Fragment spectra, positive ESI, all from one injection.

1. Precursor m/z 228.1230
182.118 999 C10H16NO2+ (loss of CH2O2)
126.055 218 C6H8NO2+ (loss of C5H10O2)
183.121 109
140.071 64 C7H10NO2+ (loss of C4H8O2)
114.055 43 C5H8NO2+ (loss of C6H10O2)
70.065 36
ID: Ion C11H18NO4+, likely [M+H]+ of C11H17NO4; structure open. Likely class: Carboxylic acids and derivatives. It comes off at 183 s.
Chance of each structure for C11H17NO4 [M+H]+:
  2-(2,6-dioxopiperidin-1-yl)-4-methylpentanoic acid, CC(C)CC(C(=O)O)N1C(=O)CCCC1=O: 15%
  2-(2,6-dioxopiperidin-1-yl)-3-methylpentanoic acid, CCC(C)C(C(=O)O)N1C(=O)CCCC1=O: 14%
  2-(2,6-dioxopiperidin-1-yl)hexanoic acid, CCCCC(C(=O)O)N1C(=O)CCCC1=O: 8%
  other: 63%

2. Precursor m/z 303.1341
180.102 999 C10H14NO2+ (loss of C6H5NO2)
257.128 740 C15H17N2O2+ (loss of CH2O2)
285.123 478 C16H17N2O3+ (loss of H2O)
124.076 213 C7H10NO+ (loss of C9H9NO3)
303.134 162 C16H19N2O4+ (precursor)
243.113 149 C14H15N2O2+ (loss of C2H4O2)
229.134 99 C14H17N2O+ (loss of C2H2O3)
181.106 97
258.132 96
286.127 90
138.092 63 C8H12NO+ (loss of C8H7NO3)
258.113 36
90.977 36
259.144 33
229.097 24
244.117 24
214.123 23
212.107 22
242.105 21
240.102 21
228.090 20
ID: The ion is C16H19N2O4+. It comes off at 195 s.

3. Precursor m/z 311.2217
293.211 999 C18H29O3+ (loss of H2O)
275.200 675 C18H27O2+ (loss of 2 H2O)
81.070 520 C6H9+
95.086 366 C7H11+
109.101 301 C8H13+
121.101 287 C9H13+ (loss of C9H18O4)
133.102 252 C10H13+ (loss of C8H18O4)
294.214 230
79.054 218 C6H7+
67.055 214 C5H7+
93.070 193 C7H9+
145.101 171 C11H13+ (loss of C7H18O4)
147.117 165 C11H15+ (loss of C7H16O4)
159.117 161 C12H15+ (loss of C6H16O4)
135.117 159 C10H15+ (loss of C8H16O4)
119.086 154 C9H11+ (loss of C9H20O4)
107.086 147 C8H11+
105.070 147 C8H9+
153.091 145 C9H13O2+ (loss of C9H18O2)
248.900 143
149.096 139 C10H13O+ (loss of C8H18O3)
131.086 133 C10H11+ (loss of C8H20O4)
ID: The ion is C18H31O4+. Likely class: Fatty Acyls. It comes off at 227 s.

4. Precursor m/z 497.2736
497.273 999 C25H38N4NaO5+ (precursor)
384.189 845 C19H27N3NaO4+ (loss of C6H11NO)
287.137 666 C14H20N2NaO3+
138.053 231 C5H9NNaO2+
385.193 185
198.053 128 C10H9NNaO2+
288.140 86
188.069 86 C9H11NNaO2+
120.081 77 C8H10N+
86.097 58 C5H12N+
70.065 57 C4H8N+
251.137 55 C11H20N2NaO3+
285.121 46 C14H18N2NaO3+
252.099 30
269.126 26
199.056 25
84.081 24
154.084 24
72.081 19
219.149 17
ID: Ion C25H38N4NaO5+, likely [M+Na]+ of C25H38N4O5; structure open. Likely class: Polypeptides. It comes off at 184 s.
Chance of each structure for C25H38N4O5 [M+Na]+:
  CCC(C)C(NC(=O)C1CCCN1C(=O)C(Cc1ccccc1)NC(=O)C(N)C(C)C)C(=O)O (in silico): 7%
  CC(C)CC(NC(=O)C1CCCN1C(=O)C(Cc1ccccc1)NC(=O)C(N)C(C)C)C(=O)O (in silico): 6%
  other: 87%

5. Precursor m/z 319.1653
166.086 999 C9H12NO2+ (loss of C8H11NO2)
148.076 909 C9H10NO+ (loss of C8H13NO3)
194.082 507 C10H12NO3+ (loss of C7H11NO)
273.160 294 C16H21N2O2+ (loss of CH2O2)
301.154 154 C17H21N2O3+ (loss of H2O)
167.090 105
149.079 79
195.085 58
274.163 53
176.071 47 C10H10NO2+ (loss of C7H13NO2)
124.076 42 C7H10NO+ (loss of C10H13NO3)
319.165 40 C17H23N2O4+ (precursor)
231.149 36
302.158 35
259.144 33
291.170 27
132.081 23
ID: Ion C17H23N2O4+, likely [M+H]+ of C17H22N2O4; structure open. It comes off at 193 s.

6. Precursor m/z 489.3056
243.170 999 C12H23N2O3+
70.065 857 C4H8N+
120.081 201 C8H10N+
244.174 107
72.081 98 C4H10N+
146.118 77 C7H16NO2+
219.149 63 C13H19N2O+
86.097 40 C5H12N+
71.069 40
183.150 24
107.086 23
133.101 21
ID: The ion is C26H41N4O5+. It comes off at 204 s.

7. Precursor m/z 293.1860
120.081 999 C8H10N+ (loss of C8H15NO3)
146.118 329 C7H16NO2+ (loss of C9H9NO)
86.096 195 C5H12N+
121.084 84
293.186 49 C16H25N2O3+ (precursor)
233.165 34
147.121 24
ID: Ion C16H25N2O3+, likely [M+H]+ of C16H24N2O3; structure open. Likely class: Carboxylic acids and derivatives. It comes off at 184 s.
Chance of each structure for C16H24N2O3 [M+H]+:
  COC(=O)C(CC(C)C)NC(=O)C(N)Cc1ccccc1: 46%
  COC(=O)C(Cc1ccccc1)NC(=O)C(N)CC(C)C: 7%
  CCC(C)C(NC(=O)C(N)Cc1ccccc1)C(=O)OC (in silico): 3%
  other: 44%

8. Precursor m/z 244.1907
226.180 999 C13H24NO2+ (loss of H2O)
180.175 256 C12H22N+ (loss of CH2O2 + H2O)
208.170 177 C13H22NO+ (loss of 2 H2O)
163.148 139 C12H19+ (loss of CH7NO3)
95.086 136 C7H11+ (loss of C6H15NO3)
227.183 127
107.086 106 C8H11+ (loss of C5H15NO3)
121.101 90 C9H13+ (loss of C4H13NO3)
81.070 83 C6H9+ (loss of C7H17NO3)
93.070 77 C7H9+ (loss of C6H17NO3)
97.101 69 C7H13+ (loss of C6H13NO3)
226.217 63
67.055 60 C5H7+ (loss of C8H19NO3)
91.891 58
69.070 57 C5H9+ (loss of C8H17NO3)
71.049 57 C4H7O+ (loss of C9H19NO2)
109.065 56 C7H9O+ (loss of C6H17NO2)
83.086 53 C6H11+ (loss of C7H15NO3)
131.086 51 C10H11+ (loss of C3H15NO3)
173.133 47 C13H17+ (loss of H9NO3)
109.101 43 C8H13+ (loss of C5H13NO3)
167.106 42 C10H15O2+ (loss of C3H11NO)
ID: Ion C13H26NO3+, likely [M+H]+ of C13H25NO3; structure open. Likely class: Fatty Acyls. It comes off at 231 s.
Chance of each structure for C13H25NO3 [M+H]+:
  13-amino-13-oxotridecanoic acid, NC(=O)CCCCCCCCCCCC(=O)O (in silico): 21%
  other: 79%

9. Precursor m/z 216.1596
62.060 999 C2H8NO+ (loss of C9H14O2)
198.149 372 C11H20NO2+ (loss of H2O)
109.101 245 C8H13+ (loss of C3H9NO3)
199.133 166 C11H19O3+ (loss of NH3)
67.055 141 C5H7+ (loss of C6H15NO3)
216.160 106 C11H22NO3+ (precursor)
80.948 49
155.107 46 C9H15O2+ (loss of C2H7NO)
199.152 43
173.118 42 C9H17O3+ (loss of C2H5N)
63.064 26
123.080 24
95.086 22
110.105 22
200.137 22
81.070 20
ID: The ion is C11H22NO3+. Likely class: Organonitrogen compounds. It comes off at 208 s.

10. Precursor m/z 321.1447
285.123 999 C16H17N2O3+ (loss of 2 H2O)
258.112 278 C15H16NO3+ (loss of CH5NO2)
303.134 225 C16H19N2O4+ (loss of H2O)
243.113 215 C14H15N2O2+ (loss of C2H6O3)
286.127 187
257.128 154 C15H17N2O2+ (loss of CH2O2 + H2O)
304.118 99 C16H18NO5+ (loss of NH3)
146.060 62 C9H8NO+ (loss of C7H13NO4)
259.116 41
304.137 40
124.076 35
286.108 30
164.071 27
229.097 26
215.081 24
140.071 21
ID: Ion C16H21N2O5+, likely [M+H]+ of C16H20N2O5; structure open. It comes off at 179 s.

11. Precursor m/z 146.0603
118.065 999 C8H8N+ (loss of CO)
146.060 432 C9H8NO+ (precursor)
123.965 101
119.069 88
91.054 35
105.954 25
ID: The ion is C9H8NO+. It comes off at 176 s.

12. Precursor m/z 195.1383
89.060 999
109.959 536
137.096 447 C9H13O+ (loss of C3H6O)
121.101 289 C9H13+ (loss of C3H6O2)
133.086 234
153.949 200
172.978 192
177.128 186 C12H17O+ (loss of H2O)
131.951 182
135.117 163 C10H15+ (loss of C2H4O2)
73.029 138 C3H5O2+ (loss of C9H14)
195.138 136 C12H19O2+ (precursor)
149.133 125 C11H17+ (loss of CH2O2)
113.964 123
149.962 118
83.930 109
125.964 108
95.086 105 C7H11+ (loss of C5H8O2)
113.940 105
107.085 102 C8H11+ (loss of C4H8O2)
109.101 95 C8H13+ (loss of C4H6O2)
85.945 90
ID: Ion C12H19O2+, likely [M+H]+ of C12H18O2; structure open. It comes off at 218 s.

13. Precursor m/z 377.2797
377.279 999 C22H37N2O3+ (precursor)
72.081 938 C4H10N+
359.269 816 C22H35N2O2+ (loss of H2O)
342.243 387 C22H32NO2+ (loss of H2O + NH3)
121.101 278 C9H13+
93.070 277 C7H9+
81.070 244 C6H9+
109.101 243 C8H13+
107.086 217 C8H11+
95.086 189 C7H11+
360.273 175
271.169 172
243.175 167 C17H23O+ (loss of C5H14N2O2)
253.159 156
67.055 148 C5H7+
360.253 141 C22H34NO3+ (loss of NH3)
133.102 140 C10H13+
79.055 139 C6H7+
288.196 126 C18H26NO2+ (loss of C4H11NO)
147.081 121 C10H11O+
70.065 114 C4H8N+
183.117 112 C14H15+ (loss of C8H22N2O3)
ID: Ion C22H37N2O3+, likely [M+H]+ of C22H36N2O3; structure open. It comes off at 225 s.

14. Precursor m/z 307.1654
164.071 999 C9H10NO2+ (loss of C7H13NO2)
182.082 264 C9H12NO3+ (loss of C7H11NO)
138.092 230 C8H12NO+ (loss of C8H11NO3)
152.071 206 C8H10NO2+ (loss of C8H13NO2)
136.076 85 C8H10NO+ (loss of C8H13NO3)
194.043 67
165.074 62
126.092 60 C7H12NO+ (loss of C9H11NO3)
307.165 51 C16H23N2O4+ (precursor)
170.081 47 C8H12NO3+ (loss of C8H11NO)
289.155 34
183.085 30
124.076 29
139.095 29
150.055 26
109.065 25
81.070 23
ID: The ion is C16H23N2O4+. It comes off at 171 s.

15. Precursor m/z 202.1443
86.096 999 C5H12N+ (loss of C5H8O3)
132.102 347 C6H14NO2+ (loss of C4H6O)
156.138 120 C9H18NO+ (loss of CH2O2)
71.049 94 C4H7O+ (loss of C6H13NO2)
87.100 60
133.105 23
69.070 22
ID: Ion C10H20NO3+, likely [M+H]+ of C10H19NO3; structure open. Likely class: Carboxylic acids and derivatives. It comes off at 186 s.

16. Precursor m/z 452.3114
452.312 999 C24H42N3O5+ (precursor)
110.071 658 C5H8N3+
156.077 457 C6H10N3O2+
406.306 222 C23H40N3O3+ (loss of CH2O2)
81.070 118 C6H9+
112.087 108 C5H10N3+
95.060 87 C5H7N2+
71.086 83 C5H11+
123.117 69 C9H15+
57.070 67 C4H9+
109.101 57 C8H13+
133.101 51 C10H13+
107.086 50 C8H11+
407.308 50
399.324 48
408.322 48 C23H42N3O3+ (loss of CO2)
95.085 44 C7H11+
157.080 43
157.061 41 C6H9N2O3+
123.081 38 C8H11O+
67.055 38 C5H7+
119.086 37 C9H11+
ID: Ion C24H42N3O5+, likely [M+H]+ of C24H41N3O5; structure open. Likely class: Carboxylic acids and derivatives. It comes off at 225 s.
Chance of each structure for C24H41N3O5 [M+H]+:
  O=C(O)CCCCCCCCCCCCCCCCC(=O)NC(Cc1cnc[nH]1)C(=O)O (in silico): 9%
  O=C(CCCCCCCC1OC1CCCCCCCCO)NC(Cc1cnc[nH]1)C(=O)O (in silico): 7%
  other: 84%

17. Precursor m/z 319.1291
283.108 999 C16H15N2O3+ (loss of 2 H2O)
241.097 706 C14H13N2O2+ (loss of C2H6O3)
256.097 455 C15H14NO3+ (loss of CH5NO2)
124.076 384 C7H10NO+ (loss of C9H9NO4)
301.155 379
150.092 331 C9H12NO+ (loss of C7H7NO4)
195.089 319 C10H13NO3+•
196.097 305 C10H14NO3+ (loss of C6H5NO2)
301.118 267 C16H17N2O4+ (loss of H2O)
194.082 239 C10H12NO3+ (loss of C6H7NO2)
159.092 212 C10H11N2+ (loss of C6H8O5)
226.074 203 C13H10N2O2+•
284.111 201
86.096 180 C5H12N+
133.065 165 C9H9O+ (loss of C7H10N2O4)
229.097 150 C13H13N2O2+ (loss of C3H6O3)
302.102 141 C16H16NO5+ (loss of NH3)
178.086 133 C10H12NO2+ (loss of C6H7NO3)
136.076 123 C8H10NO+ (loss of C8H9NO4)
166.086 96 C9H12NO2+ (loss of C7H7NO3)
257.100 96
255.113 86 C15H15N2O2+ (loss of CH2O2 + H2O)
ID: Ion C16H19N2O5+, likely [M+H]+ of C16H18N2O5; structure open. It comes off at 175 s.
Chance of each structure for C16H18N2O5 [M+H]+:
  C=CC1=C(C)C(=O)NC1(O)C=C1NC(=O)C(CCC(=O)O)=C1C: 14%
  C=CC1=C(C)C(O)(C=C2NC(=O)C(CCC(=O)O)=C2C)NC1=O: 4%
  C=CC1=C(C)C(=O)NC1=CC1(O)NC(=O)C(CCC(=O)O)=C1C: 4%
  other: 78%

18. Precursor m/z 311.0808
311.081 999 C12H15N4O4S+ (precursor)
156.077 657 C6H10N3O2+ (loss of C6H5NO2S)
156.012 569 C6H6NO2S+ (loss of C6H9N3O2)
108.044 303 C6H6NO+
245.103 177 C12H13N4O2+ (loss of H2O2S)
92.049 115 C6H6N+
218.023 96 C6H8N3O4S+ (loss of C6H7N)
155.069 42
157.015 40
157.080 36
292.227 32
68.050 27
246.106 24
109.048 23
230.080 23
110.060 22 C6H8NO+
295.107 22
127.050 19 C5H7N2O2+ (loss of C7H8N2O2S)
154.061 17 C6H8N3O2+ (loss of C6H7NO2S)
275.201 15
173.059 14
158.007 14
ID: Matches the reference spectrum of Sulfadimethoxine. Formula C12H14N4O4S, ion [M+H]+, structure COc1cc(NS(=O)(=O)c2ccc(N)cc2)nc(OC)n1. The isomer Sulfadoxine (COc1ncnc(NS(=O)(=O)c2ccc(N)cc2)c1OC) fits about as well. Compound class: Benzenoids > Benzene and substituted derivatives. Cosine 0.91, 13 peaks. It comes off at 206 s.

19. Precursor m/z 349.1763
285.123 999 C16H17N2O3+ (loss of C2H8O2)
257.128 622 C15H17N2O2+ (loss of C3H8O3)
317.150 427 C17H21N2O4+ (loss of CH4O)
286.127 195
258.132 87
332.222 80
243.113 80 C14H15N2O2+ (loss of C4H10O3)
86.097 69 C5H12N+
318.153 61
90.977 54
229.134 53 C14H17N2O+ (loss of C4H8O4)
180.102 50 C10H14NO2+ (loss of C8H11NO3)
95.086 40
84.081 38
93.070 38
279.232 32
81.070 28
219.011 27
123.044 27
303.170 25
212.107 25
67.055 22
ID: Ion C18H25N2O5+, likely [M+H]+ of C18H24N2O5; structure open. It comes off at 222 s.

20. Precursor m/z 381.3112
72.081 999 C4H10N+
89.107 571 C4H13N2+
249.196 510 C15H25N2O+ (loss of C7H16O2)
363.301 445 C22H39N2O2+ (loss of H2O)
381.311 207 C22H41N2O3+ (precursor)
346.274 167 C22H36NO2+ (loss of H2O + NH3)
224.128 137 C12H18NO3+ (loss of C10H23N)
364.305 127
229.195 119
109.101 112 C8H13+
95.086 108 C7H11+
91.891 106
135.117 95 C10H15+
252.123 94
81.070 88 C6H9+
70.065 84 C4H8N+
219.214 83
293.243 79
187.113 75 C13H15O+ (loss of C9H26N2O2)
345.255 73
67.055 71 C5H7+
299.356 70
ID: Ion C22H41N2O3+, likely [M+H]+ of C22H40N2O3; structure open. It comes off at 217 s.

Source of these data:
Species: Homo sapiens
MS platform: Q Exactive
Preparation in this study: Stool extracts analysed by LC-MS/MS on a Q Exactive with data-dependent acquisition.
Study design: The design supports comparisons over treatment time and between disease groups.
Sample metadata: time: week 1; clinical group: inflammatory bowel disease; material: feces
Dataset: Untargeted Metabolomics Samples UCSD
MassIVE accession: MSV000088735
